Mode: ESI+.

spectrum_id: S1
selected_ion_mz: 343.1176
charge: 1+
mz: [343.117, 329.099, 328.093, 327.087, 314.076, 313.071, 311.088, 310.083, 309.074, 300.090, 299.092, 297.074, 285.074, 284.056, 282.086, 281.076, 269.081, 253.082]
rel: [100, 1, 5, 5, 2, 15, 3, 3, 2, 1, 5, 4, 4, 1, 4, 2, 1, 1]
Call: [M+H]+ of C19H18O6. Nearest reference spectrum Scutellarein tetramethyl ether, COc1ccc(-c2cc(=O)c3c(OC)c(OC)c(OC)cc3o2)cc1; the fit is partial, so an isomer is as likely. Ambiguous: 7,3',4',5'-tetramethoxyflavone (COc1ccc2c(=O)cc(-c3cc(OC)c(OC)c(OC)c3)oc2c1) fits too. Compound class: Phenylpropanoids and polyketides / Flavonoids. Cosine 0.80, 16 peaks. Eluted at 5.3 min.
Peak formulas, by exact mass: 269.081 C16H13O4+ | 285.074 C16H13O5+ | 297.074 C17H13O5+ | 299.092 C17H15O5+ | 309.074 C18H13O5+ | 311.088 C18H15O5+ | 313.071 C17H13O6+ | 327.087 C18H15O6+ | 343.117 C19H19O6+ precursor

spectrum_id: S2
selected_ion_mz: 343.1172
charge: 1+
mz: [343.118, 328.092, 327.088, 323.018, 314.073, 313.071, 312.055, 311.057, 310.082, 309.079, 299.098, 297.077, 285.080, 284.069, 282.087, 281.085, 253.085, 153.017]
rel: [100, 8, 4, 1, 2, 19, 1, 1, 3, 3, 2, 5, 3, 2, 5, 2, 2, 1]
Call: C19H18O6, [M+H]+: Scutellarein tetramethyl ether or an isomer (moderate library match). COc1ccc(-c2cc(=O)c3c(OC)c(OC)c(OC)cc3o2)cc1 Alternative with the same formula: 7,3',4',5'-tetramethoxyflavone (COc1ccc2c(=O)cc(-c3cc(OC)c(OC)c(OC)c3)oc2c1). Belongs to Flavonoids. Eluted at 5.3 min.
Peak formulas, by exact mass: 153.017 C7H5O4+ | 253.085 C16H13O3+ | 297.077 C17H13O5+ | 313.071 C17H13O6+ | 327.088 C18H15O6+ | 343.118 C19H19O6+ precursor

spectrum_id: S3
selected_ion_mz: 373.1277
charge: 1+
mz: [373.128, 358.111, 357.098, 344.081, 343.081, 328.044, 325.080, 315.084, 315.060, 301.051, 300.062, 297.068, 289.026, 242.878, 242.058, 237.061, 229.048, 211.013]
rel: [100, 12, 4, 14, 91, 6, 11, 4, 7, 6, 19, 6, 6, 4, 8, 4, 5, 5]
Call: Likely formula C20H20O7 ([M+H]+, ion C20H21O7+). Likely class: Flavonoids. Eluted at 5.7 min.
Peak formulas, by exact mass: 229.048 C13H9O4+ | 315.084 C17H15O6+ | 343.081 C18H15O7+ | 357.098 C19H17O7+ | 373.128 C20H21O7+ precursor

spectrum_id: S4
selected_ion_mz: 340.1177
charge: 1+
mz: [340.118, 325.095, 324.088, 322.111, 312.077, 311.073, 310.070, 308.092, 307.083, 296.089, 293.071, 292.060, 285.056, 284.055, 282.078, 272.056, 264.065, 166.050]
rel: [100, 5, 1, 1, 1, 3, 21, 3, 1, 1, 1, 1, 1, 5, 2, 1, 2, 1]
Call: The ion is C19H18NO5+. Likely class: Quinolines and derivatives. Eluted at 5.9 min.
Peak formulas, by exact mass: 264.065 C16H10NO3+ | 284.055 C15H10NO5+ | 292.060 C17H10NO4+ | 308.092 C18H14NO4+ | 310.070 C17H12NO5+ | 324.088 C18H14NO5+ | 340.118 C19H18NO5+ precursor

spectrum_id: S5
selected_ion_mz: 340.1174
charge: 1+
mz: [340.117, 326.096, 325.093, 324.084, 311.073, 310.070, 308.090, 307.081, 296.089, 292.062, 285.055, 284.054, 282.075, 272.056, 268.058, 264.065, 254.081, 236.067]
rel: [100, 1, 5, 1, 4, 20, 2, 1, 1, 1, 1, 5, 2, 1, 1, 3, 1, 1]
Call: Likely formula C19H17NO5 ([M+H]+, ion C19H18NO5+). Likely class: Quinolines and derivatives. Eluted at 5.9 min.
Peak formulas, by exact mass: 264.065 C16H10NO3+ | 272.056 C14H10NO5+ | 282.075 C16H12NO4+ | 284.054 C15H10NO5+ | 308.090 C18H14NO4+ | 310.070 C17H12NO5+ | 324.084 C18H14NO5+ | 340.117 C19H18NO5+ precursor
Ranked candidates for C19H17NO5 [M+H]+: 20% COc1c(O)ccc2c(=O)c3c(O)cc4c(c3[nH]c12)C=CC(C)(C)O4 | 5% Citracridone III, Cn1c2c(O)c(O)ccc2c(=O)c2c(O)cc3c(c21)C=CC(C)(C)O3 | 75% something else

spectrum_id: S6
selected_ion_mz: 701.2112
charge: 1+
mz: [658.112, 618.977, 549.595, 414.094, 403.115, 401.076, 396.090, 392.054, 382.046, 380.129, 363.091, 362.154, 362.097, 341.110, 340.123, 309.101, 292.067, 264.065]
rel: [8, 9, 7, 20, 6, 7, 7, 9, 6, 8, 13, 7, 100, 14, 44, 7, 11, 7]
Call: Likely formula C19H17NO5 ([2M+Na]+, ion C38H34N2NaO10+). Likely class: Quinolines and derivatives. This ion alone may not settle the call. Eluted at 5.9 min.
Peak formulas, by exact mass: 264.065 C16H10NO3+ | 292.067 C10H14NO9+

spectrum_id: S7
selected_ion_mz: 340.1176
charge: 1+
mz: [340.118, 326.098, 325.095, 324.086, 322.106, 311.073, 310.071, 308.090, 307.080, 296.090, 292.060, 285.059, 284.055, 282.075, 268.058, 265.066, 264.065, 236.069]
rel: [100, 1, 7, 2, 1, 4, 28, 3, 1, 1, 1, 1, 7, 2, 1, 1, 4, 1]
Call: The ion is C19H18NO5+. Likely class: Quinolines and derivatives. Eluted at 5.9 min.
Peak formulas, by exact mass: 236.069 C15H10NO2+ | 264.065 C16H10NO3+ | 282.075 C16H12NO4+ | 284.055 C15H10NO5+ | 292.060 C17H10NO4+ | 296.090 C17H14NO4+ | 308.090 C18H14NO4+ | 310.071 C17H12NO5+ | 324.086 C18H14NO5+ | 340.118 C19H18NO5+ precursor

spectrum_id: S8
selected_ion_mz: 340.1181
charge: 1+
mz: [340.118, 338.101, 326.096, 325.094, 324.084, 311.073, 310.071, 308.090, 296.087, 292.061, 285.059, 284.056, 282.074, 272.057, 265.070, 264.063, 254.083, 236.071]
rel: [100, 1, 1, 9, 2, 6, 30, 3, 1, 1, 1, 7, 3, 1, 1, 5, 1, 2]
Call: Likely formula C19H17NO5 ([M+H]+, ion C19H18NO5+). Likely class: Quinolines and derivatives. Eluted at 5.9 min.
Peak formulas, by exact mass: 236.071 C15H10NO2+ | 264.063 C16H10NO3+ | 282.074 C16H12NO4+ | 284.056 C15H10NO5+ | 308.090 C18H14NO4+ | 310.071 C17H12NO5+ | 324.084 C18H14NO5+ | 340.118 C19H18NO5+ precursor
Ranked candidates for C19H17NO5 [M+H]+: 20% COc1c(O)ccc2c(=O)c3c(O)cc4c(c3[nH]c12)C=CC(C)(C)O4 | 5% Citracridone III, Cn1c2c(O)c(O)ccc2c(=O)c2c(O)cc3c(c21)C=CC(C)(C)O3 | 75% something else

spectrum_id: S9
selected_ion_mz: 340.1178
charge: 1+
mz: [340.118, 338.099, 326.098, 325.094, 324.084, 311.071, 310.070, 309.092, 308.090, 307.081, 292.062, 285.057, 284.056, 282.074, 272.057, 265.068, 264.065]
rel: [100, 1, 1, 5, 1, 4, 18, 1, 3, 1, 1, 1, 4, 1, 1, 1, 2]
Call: Likely formula C19H17NO5 ([M+H]+, ion C19H18NO5+). Likely class: Quinolines and derivatives. Eluted at 5.9 min.
Peak formulas, by exact mass: 264.065 C16H10NO3+ | 282.074 C16H12NO4+ | 284.056 C15H10NO5+ | 308.090 C18H14NO4+ | 310.070 C17H12NO5+ | 324.084 C18H14NO5+ | 340.118 C19H18NO5+ precursor
Ranked candidates for C19H17NO5 [M+H]+: 20% COc1c(O)ccc2c(=O)c3c(O)cc4c(c3[nH]c12)C=CC(C)(C)O4 | 5% Citracridone III, Cn1c2c(O)c(O)ccc2c(=O)c2c(O)cc3c(c21)C=CC(C)(C)O3 | 75% something else

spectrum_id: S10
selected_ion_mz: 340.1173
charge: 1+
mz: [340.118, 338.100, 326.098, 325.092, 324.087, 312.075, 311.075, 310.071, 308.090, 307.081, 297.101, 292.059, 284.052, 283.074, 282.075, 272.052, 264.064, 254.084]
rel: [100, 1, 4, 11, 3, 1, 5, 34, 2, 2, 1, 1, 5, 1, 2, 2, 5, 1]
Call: Likely formula C19H17NO5 ([M+H]+, ion C19H18NO5+). Likely class: Quinolines and derivatives. Eluted at 6.0 min.
Peak formulas, by exact mass: 264.064 C16H10NO3+ | 282.075 C16H12NO4+ | 292.059 C17H10NO4+ | 308.090 C18H14NO4+ | 310.071 C17H12NO5+ | 324.087 C18H14NO5+ | 340.118 C19H18NO5+ precursor
Ranked candidates for C19H17NO5 [M+H]+: 20% COc1c(O)ccc2c(=O)c3c(O)cc4c(c3[nH]c12)C=CC(C)(C)O4 | 5% Citracridone III, Cn1c2c(O)c(O)ccc2c(=O)c2c(O)cc3c(c21)C=CC(C)(C)O3 | 75% something else

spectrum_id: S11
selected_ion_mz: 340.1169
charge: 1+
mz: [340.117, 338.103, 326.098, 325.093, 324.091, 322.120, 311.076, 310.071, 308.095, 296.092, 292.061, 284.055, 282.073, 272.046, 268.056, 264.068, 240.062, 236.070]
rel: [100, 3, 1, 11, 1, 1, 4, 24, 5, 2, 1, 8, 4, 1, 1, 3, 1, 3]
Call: Likely formula C19H17NO5 ([M+H]+, ion C19H18NO5+). Likely class: Quinolines and derivatives. Eluted at 6.0 min.
Peak formulas, by exact mass: 236.070 C15H10NO2+ | 284.055 C15H10NO5+ | 292.061 C17H10NO4+ | 296.092 C17H14NO4+ | 310.071 C17H12NO5+ | 340.117 C19H18NO5+ precursor
Ranked candidates for C19H17NO5 [M+H]+: 20% COc1c(O)ccc2c(=O)c3c(O)cc4c(c3[nH]c12)C=CC(C)(C)O4 | 5% Citracridone III, Cn1c2c(O)c(O)ccc2c(=O)c2c(O)cc3c(c21)C=CC(C)(C)O3 | 75% something else

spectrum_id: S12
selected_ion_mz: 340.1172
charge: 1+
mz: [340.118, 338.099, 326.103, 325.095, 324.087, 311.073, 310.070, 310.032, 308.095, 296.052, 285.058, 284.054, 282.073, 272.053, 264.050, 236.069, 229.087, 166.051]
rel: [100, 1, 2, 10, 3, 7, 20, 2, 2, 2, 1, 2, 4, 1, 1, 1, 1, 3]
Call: Likely formula C19H17NO5 ([M+H]+, ion C19H18NO5+). Likely class: Quinolines and derivatives. Eluted at 6.0 min.
Peak formulas, by exact mass: 236.069 C15H10NO2+ | 272.053 C14H10NO5+ | 282.073 C16H12NO4+ | 284.054 C15H10NO5+ | 296.052 C16H10NO5+ | 310.070 C17H12NO5+ | 324.087 C18H14NO5+ | 326.103 C18H16NO5+ | 340.118 C19H18NO5+ precursor
Ranked candidates for C19H17NO5 [M+H]+: 20% COc1c(O)ccc2c(=O)c3c(O)cc4c(c3[nH]c12)C=CC(C)(C)O4 | 5% Citracridone III, Cn1c2c(O)c(O)ccc2c(=O)c2c(O)cc3c(c21)C=CC(C)(C)O3 | 75% something else

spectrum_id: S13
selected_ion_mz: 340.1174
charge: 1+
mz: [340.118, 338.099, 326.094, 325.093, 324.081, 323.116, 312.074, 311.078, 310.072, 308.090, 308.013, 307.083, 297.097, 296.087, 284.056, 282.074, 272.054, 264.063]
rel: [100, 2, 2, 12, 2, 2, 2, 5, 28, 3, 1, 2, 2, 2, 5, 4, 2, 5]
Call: Likely formula C19H17NO5 ([M+H]+, ion C19H18NO5+). Likely class: Quinolines and derivatives. Eluted at 6.0 min.
Peak formulas, by exact mass: 264.063 C16H10NO3+ | 272.054 C14H10NO5+ | 282.074 C16H12NO4+ | 284.056 C15H10NO5+ | 308.090 C18H14NO4+ | 310.072 C17H12NO5+ | 340.118 C19H18NO5+ precursor
Ranked candidates for C19H17NO5 [M+H]+: 20% COc1c(O)ccc2c(=O)c3c(O)cc4c(c3[nH]c12)C=CC(C)(C)O4 | 5% Citracridone III, Cn1c2c(O)c(O)ccc2c(=O)c2c(O)cc3c(c21)C=CC(C)(C)O3 | 75% something else

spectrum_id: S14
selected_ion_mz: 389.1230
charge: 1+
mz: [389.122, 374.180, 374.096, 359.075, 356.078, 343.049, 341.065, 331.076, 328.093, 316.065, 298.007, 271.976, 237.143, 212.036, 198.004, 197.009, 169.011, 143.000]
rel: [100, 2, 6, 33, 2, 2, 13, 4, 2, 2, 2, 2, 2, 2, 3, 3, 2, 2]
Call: Likely formula C20H20O8 ([M+H]+, ion C20H21O8+). Likely class: Flavonoids. Eluted at 6.0 min.
Peak formulas, by exact mass: 341.065 C18H13O7+ | 359.075 C18H15O8+ | 389.122 C20H21O8+ precursor

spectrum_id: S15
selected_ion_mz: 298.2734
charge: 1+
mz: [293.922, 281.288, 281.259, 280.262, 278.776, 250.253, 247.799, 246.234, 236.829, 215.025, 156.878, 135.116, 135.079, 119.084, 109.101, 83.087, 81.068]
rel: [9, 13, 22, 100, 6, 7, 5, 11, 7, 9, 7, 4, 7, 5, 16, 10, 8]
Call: The ion is C18H36NO2+. Eluted at 6.2 min.
Peak formulas, by exact mass: 109.101 C8H13+ | 135.079 C9H11O+ | 135.116 C10H15+ | 250.253 C17H32N+ | 280.262 C18H34NO+

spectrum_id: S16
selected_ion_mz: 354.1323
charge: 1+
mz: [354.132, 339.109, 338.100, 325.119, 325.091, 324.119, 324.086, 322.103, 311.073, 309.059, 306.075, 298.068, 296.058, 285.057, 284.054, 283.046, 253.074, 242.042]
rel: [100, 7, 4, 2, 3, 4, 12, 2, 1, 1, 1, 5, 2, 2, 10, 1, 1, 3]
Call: The ion is C20H20NO5+. Eluted at 6.6 min.
Peak formulas, by exact mass: 242.042 C13H8NO4+ | 284.054 C15H10NO5+ | 298.068 C16H12NO5+ | 306.075 C18H12NO4+ | 324.086 C18H14NO5+ | 338.100 C19H16NO5+ | 354.132 C20H20NO5+ precursor

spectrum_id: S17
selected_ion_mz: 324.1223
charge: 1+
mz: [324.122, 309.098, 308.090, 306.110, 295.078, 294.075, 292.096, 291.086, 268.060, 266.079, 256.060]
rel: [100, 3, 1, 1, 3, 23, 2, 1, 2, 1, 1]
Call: The ion is C19H18NO4+. Likely class: Quinolines and derivatives. Eluted at 6.6 min.
Peak formulas, by exact mass: 266.079 C16H12NO3+ | 268.060 C15H10NO4+ | 292.096 C18H14NO3+ | 294.075 C17H12NO4+ | 324.122 C19H18NO4+ precursor

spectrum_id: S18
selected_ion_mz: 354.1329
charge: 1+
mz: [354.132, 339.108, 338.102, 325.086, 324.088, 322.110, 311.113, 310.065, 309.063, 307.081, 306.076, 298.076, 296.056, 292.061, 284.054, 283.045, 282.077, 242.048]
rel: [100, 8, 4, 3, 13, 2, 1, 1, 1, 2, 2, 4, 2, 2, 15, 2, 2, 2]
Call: The ion is C20H20NO5+. Eluted at 6.6 min.
Peak formulas, by exact mass: 282.077 C16H12NO4+ | 284.054 C15H10NO5+ | 292.061 C17H10NO4+ | 296.056 C16H10NO5+ | 306.076 C18H12NO4+ | 324.088 C18H14NO5+ | 338.102 C19H16NO5+ | 354.132 C20H20NO5+ precursor

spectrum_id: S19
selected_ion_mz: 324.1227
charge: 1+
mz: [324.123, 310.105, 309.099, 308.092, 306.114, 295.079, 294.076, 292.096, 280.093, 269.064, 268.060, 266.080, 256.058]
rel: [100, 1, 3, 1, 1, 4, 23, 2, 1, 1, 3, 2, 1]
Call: The ion is C19H18NO4+. Likely class: Quinolines and derivatives. Eluted at 6.7 min.
Peak formulas, by exact mass: 266.080 C16H12NO3+ | 268.060 C15H10NO4+ | 292.096 C18H14NO3+ | 294.076 C17H12NO4+ | 308.092 C18H14NO4+ | 324.123 C19H18NO4+ precursor

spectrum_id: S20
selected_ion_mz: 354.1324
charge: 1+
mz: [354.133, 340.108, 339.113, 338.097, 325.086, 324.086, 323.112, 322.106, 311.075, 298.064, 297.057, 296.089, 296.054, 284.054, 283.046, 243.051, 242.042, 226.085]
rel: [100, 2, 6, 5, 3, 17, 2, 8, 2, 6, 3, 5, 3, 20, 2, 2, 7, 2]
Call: The ion is C20H20NO5+. Eluted at 6.7 min.
Peak formulas, by exact mass: 226.085 C14H12NO2+ | 242.042 C13H8NO4+ | 284.054 C15H10NO5+ | 296.054 C16H10NO5+ | 296.089 C17H14NO4+ | 322.106 C19H16NO4+ | 324.086 C18H14NO5+ | 354.133 C20H20NO5+ precursor

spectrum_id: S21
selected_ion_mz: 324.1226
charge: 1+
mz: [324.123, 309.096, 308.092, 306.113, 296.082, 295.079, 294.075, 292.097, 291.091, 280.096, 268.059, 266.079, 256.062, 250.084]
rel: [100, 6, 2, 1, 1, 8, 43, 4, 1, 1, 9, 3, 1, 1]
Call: The ion is C19H18NO4+. Likely class: Quinolines and derivatives. Eluted at 6.7 min.
Peak formulas, by exact mass: 266.079 C16H12NO3+ | 268.059 C15H10NO4+ | 292.097 C18H14NO3+ | 294.075 C17H12NO4+ | 308.092 C18H14NO4+ | 324.123 C19H18NO4+ precursor

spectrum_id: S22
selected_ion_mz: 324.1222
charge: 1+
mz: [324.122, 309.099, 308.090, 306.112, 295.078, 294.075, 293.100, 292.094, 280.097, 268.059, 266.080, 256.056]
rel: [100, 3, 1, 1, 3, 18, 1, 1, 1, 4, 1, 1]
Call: The ion is C19H18NO4+. Likely class: Quinolines and derivatives. Eluted at 6.7 min.
Peak formulas, by exact mass: 266.080 C16H12NO3+ | 268.059 C15H10NO4+ | 280.097 C17H14NO3+ | 292.094 C18H14NO3+ | 294.075 C17H12NO4+ | 324.122 C19H18NO4+ precursor

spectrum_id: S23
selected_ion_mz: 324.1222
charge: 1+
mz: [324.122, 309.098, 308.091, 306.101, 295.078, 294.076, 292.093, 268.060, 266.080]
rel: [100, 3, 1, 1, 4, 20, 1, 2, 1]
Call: The ion is C19H18NO4+. Likely class: Quinolines and derivatives. Eluted at 6.7 min.
Peak formulas, by exact mass: 266.080 C16H12NO3+ | 268.060 C15H10NO4+ | 294.076 C17H12NO4+ | 308.091 C18H14NO4+ | 324.122 C19H18NO4+ precursor

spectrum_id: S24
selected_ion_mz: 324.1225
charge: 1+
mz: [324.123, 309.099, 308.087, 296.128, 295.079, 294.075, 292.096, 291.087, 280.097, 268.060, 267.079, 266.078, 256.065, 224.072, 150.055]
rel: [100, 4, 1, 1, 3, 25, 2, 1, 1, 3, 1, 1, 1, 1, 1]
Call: The ion is C19H18NO4+. Likely class: Quinolines and derivatives. Eluted at 6.7 min.
Peak formulas, by exact mass: 266.078 C16H12NO3+ | 268.060 C15H10NO4+ | 280.097 C17H14NO3+ | 292.096 C18H14NO3+ | 294.075 C17H12NO4+ | 324.123 C19H18NO4+ precursor

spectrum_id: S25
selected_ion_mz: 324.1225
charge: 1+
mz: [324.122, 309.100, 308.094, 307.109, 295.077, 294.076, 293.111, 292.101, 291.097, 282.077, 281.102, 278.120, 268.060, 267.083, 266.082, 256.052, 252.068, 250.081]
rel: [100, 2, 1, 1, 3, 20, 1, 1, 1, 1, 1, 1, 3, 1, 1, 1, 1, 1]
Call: The ion is C19H18NO4+. Likely class: Quinolines and derivatives. Eluted at 6.7 min.
Peak formulas, by exact mass: 266.082 C16H12NO3+ | 268.060 C15H10NO4+ | 282.077 C16H12NO4+ | 294.076 C17H12NO4+ | 324.122 C19H18NO4+ precursor

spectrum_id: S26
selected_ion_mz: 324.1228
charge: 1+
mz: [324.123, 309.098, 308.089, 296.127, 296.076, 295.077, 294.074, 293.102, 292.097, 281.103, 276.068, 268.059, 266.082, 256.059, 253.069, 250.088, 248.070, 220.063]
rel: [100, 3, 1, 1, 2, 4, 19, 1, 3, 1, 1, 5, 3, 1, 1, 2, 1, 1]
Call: The ion is C19H18NO4+. Likely class: Quinolines and derivatives. Eluted at 6.7 min.
Peak formulas, by exact mass: 248.070 C16H10NO2+ | 256.059 C14H10NO4+ | 266.082 C16H12NO3+ | 268.059 C15H10NO4+ | 292.097 C18H14NO3+ | 294.074 C17H12NO4+ | 296.127 C18H18NO3+ | 308.089 C18H14NO4+ | 324.123 C19H18NO4+ precursor

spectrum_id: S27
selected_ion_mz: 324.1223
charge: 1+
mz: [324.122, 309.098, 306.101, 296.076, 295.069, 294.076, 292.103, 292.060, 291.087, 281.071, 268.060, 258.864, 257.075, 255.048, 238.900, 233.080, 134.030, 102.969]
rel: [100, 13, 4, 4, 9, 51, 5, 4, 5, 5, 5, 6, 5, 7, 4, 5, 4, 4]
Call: The ion is C19H18NO4+. Likely class: Quinolines and derivatives. Eluted at 6.8 min.
Peak formulas, by exact mass: 233.080 C13H13O4+ | 268.060 C15H10NO4+ | 294.076 C17H12NO4+ | 324.122 C19H18NO4+ precursor

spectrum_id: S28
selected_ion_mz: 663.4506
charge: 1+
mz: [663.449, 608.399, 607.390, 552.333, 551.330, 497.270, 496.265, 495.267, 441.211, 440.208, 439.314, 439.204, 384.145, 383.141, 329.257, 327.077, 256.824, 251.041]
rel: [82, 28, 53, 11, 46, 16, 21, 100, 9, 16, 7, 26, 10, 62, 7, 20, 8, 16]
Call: C42H63O4P, [M+H]+: Tris(2,4-di-tert-butylphenyl)phosphate or an isomer (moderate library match). CC(C)(C)c1ccc(OP(=O)(Oc2ccc(C(C)(C)C)cc2C(C)(C)C)Oc2ccc(C(C)(C)C)cc2C(C)(C)C)c(C(C)(C)C)c1. (Organic phosphoric acids and derivatives). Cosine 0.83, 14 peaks. Eluted at 11.1 min.
Peak formulas, by exact mass: 383.141 C22H24O4P+ | 439.204 C26H32O4P+ | 495.267 C30H40O4P+ | 551.330 C34H48O4P+ | 607.390 C38H56O4P+

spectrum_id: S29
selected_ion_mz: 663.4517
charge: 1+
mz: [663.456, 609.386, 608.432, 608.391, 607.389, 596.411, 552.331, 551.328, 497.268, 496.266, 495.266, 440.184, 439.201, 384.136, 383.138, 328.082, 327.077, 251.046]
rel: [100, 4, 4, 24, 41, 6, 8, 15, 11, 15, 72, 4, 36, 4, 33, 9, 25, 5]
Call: Tentative: Tris(2,4-di-tert-butylphenyl)phosphate (C42H63O4P, [M+H]+), CC(C)(C)c1ccc(OP(=O)(Oc2ccc(C(C)(C)C)cc2C(C)(C)C)Oc2ccc(C(C)(C)C)cc2C(C)(C)C)c(C(C)(C)C)c1, or a close isomer. Compound class: Organic acids and derivatives / Organic phosphoric acids and derivatives. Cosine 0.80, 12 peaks. Eluted at 11.1 min.
Peak formulas, by exact mass: 383.138 C22H24O4P+ | 439.201 C26H32O4P+ | 495.266 C30H40O4P+ | 551.328 C34H48O4P+ | 607.389 C38H56O4P+ | 663.456 C42H64O4P+ precursor

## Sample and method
Organism: Citrus sinensis
Instrument: maXis 4G
Study design: Leaf metabolomics of Valencia orange and Citron plants in relation to huanglongbing (HLB, citrus greening) infection. Healthy, symptomatic and asymptomatic infected leaves are compared in ethanol extracts.
Material: leaf
Extract: ethanol
Strain: Valencia orange
Study: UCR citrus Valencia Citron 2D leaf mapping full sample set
